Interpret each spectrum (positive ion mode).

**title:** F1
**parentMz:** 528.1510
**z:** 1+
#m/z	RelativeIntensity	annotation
528.148	8	C26H26NO11+ (precursor)
358.129	12	C19H20NO6+ loss of C7H6O5
341.104	11	C22H15NO3+•
209.096	11	C15H13O+
208.096	100	C11H14NO3+
203.070	8	C12H11O3+
191.069	31	C11H11O3+
179.071	9	C10H11O3+
163.040	7
139.037	13
Interpretation: Likely formula C26H25NO11 ([M+H]+, ion C26H26NO11+). Class: Flavonoids. Retention 2.9 min.
Candidates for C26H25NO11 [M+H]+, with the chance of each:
- 16% O=C(OC1Cc2c(O)cc(O)c(C3CCCN3)c2OC1c1cc(O)c(O)c(O)c1)c1cc(O)c(O)c(O)c1 (in silico)
- 4% O=C(OC1Cc2c(cc(O)c(C3CCCN3)c2O)OC1c1cc(O)c(O)c(O)c1)c1cc(O)c(O)c(O)c1 (in silico)
- 80% none of these

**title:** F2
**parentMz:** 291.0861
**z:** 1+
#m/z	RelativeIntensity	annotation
207.065	12	C11H11O4+ loss of C4H4O2
189.054	5	C11H9O3+ loss of C4H6O3
179.070	7	C10H11O3+ loss of C5H4O3
165.054	7	C9H9O3+ loss of C6H6O3
161.059	18	C10H9O2+ loss of C5H6O4
147.044	32	C9H7O2+ loss of C6H8O4
143.049	6	C10H7O+ loss of C5H8O5
139.039	100	C7H7O3+ loss of C8H8O3
123.044	68	C7H7O2+ loss of C8H8O4
119.049	8	C8H7O+ loss of C7H8O5
Interpretation: Putatively epicatechin (C15H14O6, [M+H]+): Oc1cc(O)c2c(c1)OC(c1ccc(O)c(O)c1)C(O)C2 Ambiguous: 3`,4,4`,5,7-Pentahydroxyflavan (Oc1cc(O)c2c(c1)OC(c1ccc(O)c(O)c1)CC2O) fits too. (Phenylpropanoids and polyketides > Flavonoids). Retention 3.0 min.

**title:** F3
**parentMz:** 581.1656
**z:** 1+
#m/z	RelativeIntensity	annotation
292.089	15
291.086	87	C15H15O6+
273.075	3
249.075	3
207.065	13	C11H11O4+
165.054	20	C9H9O3+
147.044	10	C9H7O2+
140.042	8
139.038	100	C7H7O3+
123.044	31	C7H7O2+
Interpretation: Ion formula C30H29O12+; adduct and structure open. Retention 3.1 min.

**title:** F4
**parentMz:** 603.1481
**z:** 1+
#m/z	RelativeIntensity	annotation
365.053	10
347.044	11
331.075	5
328.073	5
315.076	6
314.072	19
313.069	100
291.080	6
179.073	6
139.039	32	C7H7O3+
Interpretation: Ion formula C30H28NaO12+; adduct and structure open. Class: Flavonoids. Retention 3.1 min.

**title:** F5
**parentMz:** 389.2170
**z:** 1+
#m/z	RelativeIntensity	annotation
209.153	91	C13H21O2+ loss of C6H12O6
191.142	33	C13H19O+ loss of C6H14O7
173.133	11	C13H17+
154.098	11
153.091	37	C9H13O2+
151.111	28	C10H15O+
150.099	12
149.132	12	C11H17+
149.095	100	C10H13O+
125.096	55	C8H13O+
Interpretation: Likely formula C19H32O8 ([M+H]+, ion C19H33O8+). Class: Fatty Acyls. Retention 3.2 min.

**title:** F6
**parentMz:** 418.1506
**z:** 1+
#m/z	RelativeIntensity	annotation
327.087	9
251.107	9	C17H15O2+ loss of C4H9NO6
250.107	35	C13H16NO4+ loss of C8H8O4
206.048	7
205.049	86	C11H9O4+
178.057	15
177.055	100	C10H9O3+
163.037	9
153.017	7
139.039	33	C7H7O3+
Interpretation: C21H23NO8, [M+H]+: N-ethyl-2-pyrrolidinone substituted flavan-3-ols (three hydroxy groups on B-ring) or an isomer (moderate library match). CCN1C(=O)CCC1c1c(O)cc(O)c2c1OC(c1cc(O)c(O)c(O)c1)C(O)C2. Belongs to Flavonoids. Retention 3.3 min.

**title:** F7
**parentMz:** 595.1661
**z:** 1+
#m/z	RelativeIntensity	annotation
457.113	67	C23H21O10+ loss of C4H10O5
439.102	48
427.102	34	C22H19O9+ loss of C5H12O6
421.092	44
409.093	50
391.083	38
379.081	90
355.082	61	C19H15O7+
337.070	69	C19H13O6+
325.070	100	C18H13O6+
Interpretation: C27H30O15, seen as [M+H]+. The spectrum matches Vicenin 2, O=c1cc(-c2ccc(O)cc2)oc2c(C3OC(CO)C(O)C(O)C3O)c(O)c(C3OC(CO)C(O)C(O)C3O)c(O)c12 (MSI level 2). The isomer 5,7-dihydroxy-3-(4-hydroxyphenyl)-6,8-bis[3,4,5-trihydroxy-6-(hydroxymethyl)oxan-2-yl]chromen-4-one (O=c1c(-c2ccc(O)cc2)coc2c(C3OC(CO)C(O)C(O)C3O)c(O)c(C3OC(CO)C(O)C(O)C3O)c(O)c12) fits about as well. Belongs to Phenylpropanoids and polyketides / Flavonoids. Retention 3.3 min.

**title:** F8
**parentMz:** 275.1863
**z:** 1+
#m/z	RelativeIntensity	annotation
275.189	3	C15H23N4O+ (precursor)
219.150	2
202.123	14	C13H16NO+ loss of C2H7N3
201.138	6	C13H17N2+ loss of C2H6N2O
132.052	5
131.049	100	C9H7O+ loss of C6H16N4
128.117	6
114.103	5	C5H12N3+ loss of C10H11NO
104.059	2
103.054	19	C8H7+ loss of C7H16N4O
Interpretation: Likely formula C15H22N4O ([M+H]+, ion C15H23N4O+). Retention 3.3 min.
Candidates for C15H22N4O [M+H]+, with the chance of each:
- 22% CNC(=N)NCCCCNC(=O)C=Cc1ccccc1 (in silico)
- 78% none of these

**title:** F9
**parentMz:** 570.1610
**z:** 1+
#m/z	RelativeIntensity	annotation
401.154	37
400.139	40	C21H22NO7+ loss of C7H6O5
327.086	39	C18H15O6+
262.108	99	C14H16NO4+
250.107	96	C13H16NO4+
217.048	39	C12H9O4+
205.048	86	C11H9O4+
189.055	39	C11H9O3+
177.054	100	C10H9O3+
139.037	48
Interpretation: [M+H]+ of C28H27NO12. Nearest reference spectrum Purines V-VIII gallate, c1(O)cc(C(=O)OC2Cc3c(O)cc(O)c(C4CCC(=O)N4CC)c3OC2c2cc(O)c(O)c(O)c2)cc(O)c1O; the fit is partial, so an isomer is as likely. Retention 3.8 min.

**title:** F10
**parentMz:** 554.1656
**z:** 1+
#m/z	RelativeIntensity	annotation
384.145	12	C21H22NO6+ loss of C7H6O5
262.105	24	C14H16NO4+
251.111	16
250.107	100	C13H16NO4+
217.050	13
206.052	14
205.050	87	C11H9O4+
178.059	9
177.055	87	C10H9O3+
153.015	10
Interpretation: [M+H]+ of C28H27NO11. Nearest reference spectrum Purines I-IV gallate, c12c(O)cc(O)c(C3CCC(=O)N3CC)c1OC(c1ccc(O)c(O)c1)C(OC(=O)c1cc(O)c(O)c(O)c1)C2; the fit is partial, so an isomer is as likely. Retention 4.0 min.

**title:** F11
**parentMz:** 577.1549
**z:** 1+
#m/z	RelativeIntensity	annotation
433.113	27	C21H21O10+ loss of C6H8O4
415.104	23	C21H19O9+ loss of C6H10O5
398.095	17
397.091	100	C21H17O8+ loss of C6H12O6
379.081	22	C21H15O7+ loss of C6H14O7
368.086	11
367.081	52	C20H15O7+
344.083	8
343.082	37	C18H15O7+
313.071	30	C17H13O6+
Interpretation: Ion formula C27H29O14+; adduct and structure open. Class: Flavonoids. Retention 4.1 min.

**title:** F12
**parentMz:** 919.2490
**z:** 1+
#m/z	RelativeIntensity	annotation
465.099	12	C21H21O12+
319.045	41	C15H11O8+
310.099	10
309.097	39	C15H17O7+
303.053	14
291.088	15
148.046	12
147.044	100	C9H7O2+
139.039	11	C7H7O3+
129.055	15	C6H9O3+
Interpretation: Ion formula C42H47O23+; adduct and structure open. Class: Flavonoids. Retention 4.3 min.

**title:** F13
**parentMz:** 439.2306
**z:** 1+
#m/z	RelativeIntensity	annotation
439.230	100	C21H36NaO8+ (precursor)
437.214	1
370.196	2
369.187	11	C17H30NaO7+ loss of C4H6O
277.177	4	C15H26NaO3+ loss of C6H10O5
273.096	1	C12H17O7+ loss of C9H19NaO
259.168	3	C15H24NaO2+ loss of C6H12O6
203.049	2
169.048	2	C6H10NaO4+
Interpretation: Likely formula C21H36O8 ([M+Na]+, ion C21H36NaO8+). Class: Prenol lipids. Retention 4.3 min.

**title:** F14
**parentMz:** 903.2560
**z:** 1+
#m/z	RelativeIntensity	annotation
449.110	12	C14H25O16+
310.101	9
309.097	42	C15H17O7+
303.049	39	C15H11O7+
291.086	33	C15H15O6+
231.063	10	C13H11O4+
148.048	10
147.044	100	C9H7O2+
129.053	10	C6H9O3+
85.029	10	C4H5O2+
Interpretation: Ion formula C42H47O22+; adduct and structure open. Retention 4.4 min.

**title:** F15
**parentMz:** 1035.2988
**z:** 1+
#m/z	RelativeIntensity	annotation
449.108	21	C21H21O11+
310.100	9
309.096	53	C15H17O7+
304.054	5
303.049	35	C15H11O7+
291.086	13	C15H15O6+
165.055	9	C9H9O3+
148.047	10
147.044	100	C9H7O2+
129.054	7	C6H9O3+
Interpretation: Ion formula C47H55O26+; adduct and structure open. Class: Flavonoids. Retention 4.4 min.

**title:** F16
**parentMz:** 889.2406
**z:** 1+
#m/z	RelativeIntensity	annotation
310.099	7
309.097	41	C15H17O7+
304.052	6
303.049	36	C15H11O7+
291.086	19	C15H15O6+
287.054	5	C15H11O6+
165.055	7	C9H9O3+
148.047	9
147.044	100	C9H7O2+
129.055	6	C6H9O3+
Interpretation: C41H44O22, seen as [M+H]+. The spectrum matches camelliquercetiside C, CC1OC(OCC2OC(Oc3c(-c4ccc(O)c(O)c4)oc4cc(O)cc(O)c4c3=O)C(OC(=O)C=Cc3ccc(O)cc3)C(OC3OCC(O)C(O)C3O)C2O)C(O)C(O)C1O (MSI level 2). Stereochemistry is not determined. Retention 4.5 min.

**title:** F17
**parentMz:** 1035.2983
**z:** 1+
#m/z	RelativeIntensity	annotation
450.110	6
449.108	21	C21H21O11+
310.099	9
309.096	48	C15H17O7+
303.050	27	C15H11O7+
291.086	10	C15H15O6+
287.055	23	C15H11O6+
165.054	9	C9H9O3+
148.047	10
147.044	100	C9H7O2+
Interpretation: Ion formula C47H55O26+; adduct and structure open. Class: Flavonoids. Retention 4.5 min.

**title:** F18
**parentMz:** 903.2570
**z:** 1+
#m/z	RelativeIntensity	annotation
449.111	15	C14H25O16+
310.099	8
309.096	53	C15H17O7+
303.053	34
291.087	19	C15H15O6+
287.050	7
165.056	9
148.047	15
147.043	100	C9H7O2+
139.038	8
Interpretation: Ion formula C42H47O22+; adduct and structure open. Class: Flavonoids. Retention 4.5 min.

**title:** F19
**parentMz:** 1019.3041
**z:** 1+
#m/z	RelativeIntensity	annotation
434.114	7
433.115	25
310.104	9
309.098	57	C15H17O7+
291.090	15	C8H19O11+
287.054	19	C15H11O6+
148.046	13
147.043	100	C9H7O2+
129.055	12	C6H9O3+
119.049	10	C8H7O+
Interpretation: Ion formula C47H55O25+; adduct and structure open. Class: Flavonoids. Retention 4.5 min.

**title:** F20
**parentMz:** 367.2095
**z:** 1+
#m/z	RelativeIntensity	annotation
367.209	96	C18H32NaO6+ (precursor)
365.225	10
365.192	18
308.152	5
307.151	18	C15H24NaO5+ loss of C3H8O
226.114	5
225.109	100	C10H18NaO4+ loss of C8H14O2
Interpretation: Likely formula C18H32O6 ([M+Na]+, ion C18H32NaO6+). Retention 4.6 min.

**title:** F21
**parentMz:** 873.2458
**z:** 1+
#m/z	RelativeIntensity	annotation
310.100	8
309.097	30	C15H17O7+
291.086	10	C15H15O6+
288.057	6
287.055	41	C15H11O6+
165.054	9	C9H9O3+
148.047	9
147.044	100	C9H7O2+
129.053	4	C6H9O3+
85.029	3
Interpretation: Level 2: camellikaempferoside A | C41H44O21 | [M+H]+ | CC1OC(OCC2OC(Oc3c(-c4ccc(O)cc4)oc4cc(O)cc(O)c4c3=O)C(OC(=O)C=Cc3ccc(O)cc3)C(OC3OCC(O)C(O)C3O)C2O)C(O)C(O)C1O No standard was run, so an isomer is possible. (Phenylpropanoids and polyketides > Flavonoids). Retention 4.6 min.

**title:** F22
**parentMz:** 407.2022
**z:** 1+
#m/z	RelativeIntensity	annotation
407.204	100	C20H32NaO7+ (precursor)
405.186	1
404.280	1
389.191	1	C20H30NaO6+ loss of H2O
227.123	1
225.108	2	C10H18NaO4+ loss of C10H14O3
221.079	5	C10H14NaO4+ loss of C10H18O3
210.116	2
209.115	16
203.068	2	C10H12NaO3+
Interpretation: Likely formula C20H32O7 ([M+Na]+, ion C20H32NaO7+). Retention 4.9 min.

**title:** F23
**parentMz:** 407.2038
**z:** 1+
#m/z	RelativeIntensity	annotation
407.204	100	C20H32NaO7+ (precursor)
405.186	1
389.192	1
227.127	1	C12H19O4+ loss of C8H13NaO3
226.115	1
225.109	8	C10H18NaO4+ loss of C10H14O3
221.078	6	C10H14NaO4+ loss of C10H18O3
210.117	3
209.114	20	C10H18NaO3+ loss of C10H14O4
203.068	2	C10H12NaO3+
Interpretation: Likely formula C20H32O7 ([M+Na]+, ion C20H32NaO7+). Retention 4.9 min.

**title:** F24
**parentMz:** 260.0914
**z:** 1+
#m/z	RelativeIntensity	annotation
260.091	19	C14H14NO4+ (precursor)
245.067	19	C13H11NO4+•
244.060	14	C13H10NO4+ loss of CH4
230.045	16	C12H8NO4+ loss of C2H6
228.060	11
227.057	100	C13H9NO3+•
216.065	24	C12H10NO3+ loss of C2H4O
202.050	9	C11H8NO3+ loss of C3H6O
199.062	31	C12H9NO2+•
184.039	17	C11H6NO2+ loss of C3H8O2
Interpretation: Putatively Skimmianine (C14H13NO4, [M+H]+): COc1ccc2c(OC)c3ccoc3nc2c1OC. Retention 4.9 min.

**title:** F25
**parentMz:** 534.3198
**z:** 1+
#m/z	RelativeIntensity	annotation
531.347	7
517.314	13
516.309	27	C26H47NO7P+ loss of H2O
351.208	4
258.111	6
195.087	5
185.075	6
184.073	100	C5H15NO4P+
124.999	4
104.106	15	C5H14NO+
Interpretation: Lipid PC 18:2 (C26H48NO8P, [M+H]+); chains and positions are not fixed. Retention 5.5 min.

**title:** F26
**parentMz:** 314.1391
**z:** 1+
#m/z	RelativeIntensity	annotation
247.079	10
246.076	100	C13H12NO4+ loss of C5H8
232.055	10
231.052	86	C12H9NO4+•
230.045	11	C12H8NO4+ loss of C6H12
227.058	3
217.032	3
216.028	14	C11H6NO4+ loss of C7H14
203.059	3
202.050	4
Interpretation: Likely formula C18H19NO4 ([M+H]+, ion C18H20NO4+). Retention 6.4 min.
Candidates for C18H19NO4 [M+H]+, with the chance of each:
- 25% 7-Isopentenyloxy-gamma-fagarine, COc1c2ccoc2nc2c(OC)c(OCC=C(C)C)ccc12
- 8% COc1ccc2c(OC)c3ccoc3nc2c1OCC=C(C)C
- 5% COc1cc(OCC=C(C)C)c2nc3occc3c(OC)c2c1
- 3% Perfamine, COc1c2c(nc3occc13)C(CC=C(C)C)(OC)C(=O)C=C2
- 59% none of these

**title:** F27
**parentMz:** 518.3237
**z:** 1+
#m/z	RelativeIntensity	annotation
518.322	17	C26H49NO7P+ (precursor)
516.265	3
515.266	5
500.313	3
335.260	3
185.076	5
184.073	100	C5H15NO4P+
125.000	8	C2H6O4P+
104.107	20	C5H14NO+
86.096	7	C5H12N+
Interpretation: Lipid: LPC 18:3 (C26H48NO7P, [M+H]+). Retention 6.5 min.

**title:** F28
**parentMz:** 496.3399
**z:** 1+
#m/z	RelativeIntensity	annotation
496.341	15	C24H51NO7P+ (precursor)
478.328	4	C24H49NO6P+ loss of H2O
313.276	3
258.110	3
185.078	9
184.074	100	C5H15NO4P+
125.000	11	C2H6O4P+
104.107	18	C5H14NO+
86.098	5
Interpretation: [M+H]+ of LPC 16:0, C24H50NO7P (rule-based lipid annotation). The spectrum gives chain length, not branching or attachment site. Retention 7.0 min.

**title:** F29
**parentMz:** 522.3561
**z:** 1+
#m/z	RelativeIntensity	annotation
520.313	3
519.326	3
439.301	2
438.302	4
437.351	2
436.355	3
185.075	10
184.073	100	C5H15NO4P+
124.999	6	C2H6O4P+
86.096	2
Interpretation: Ion formula C26H53NO7P+; adduct and structure open. Class: Glycerophospholipids. Retention 7.1 min.

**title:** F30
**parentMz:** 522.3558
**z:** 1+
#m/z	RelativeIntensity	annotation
520.353	6
519.333	8
339.286	5
185.078	5
184.073	100	C5H15NO4P+
125.000	8	C2H6O4P+
104.107	12	C5H14NO+
Interpretation: Level 3: LPC 18:1 | C26H52NO7P | [M+H]+. Double-bond position and branching are not determined. Retention 7.2 min.

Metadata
Sample origin: Camellia sinensis
MS platform: maXis
Run details: strain: Green tea; material: dry tea leaves; treatment: no brewing (dry leaves); extract: ethanol-water (19:1); brand: Higghing &; method: C18 RP-UHPLC, maXis Impact HD, ESI positive
Dataset: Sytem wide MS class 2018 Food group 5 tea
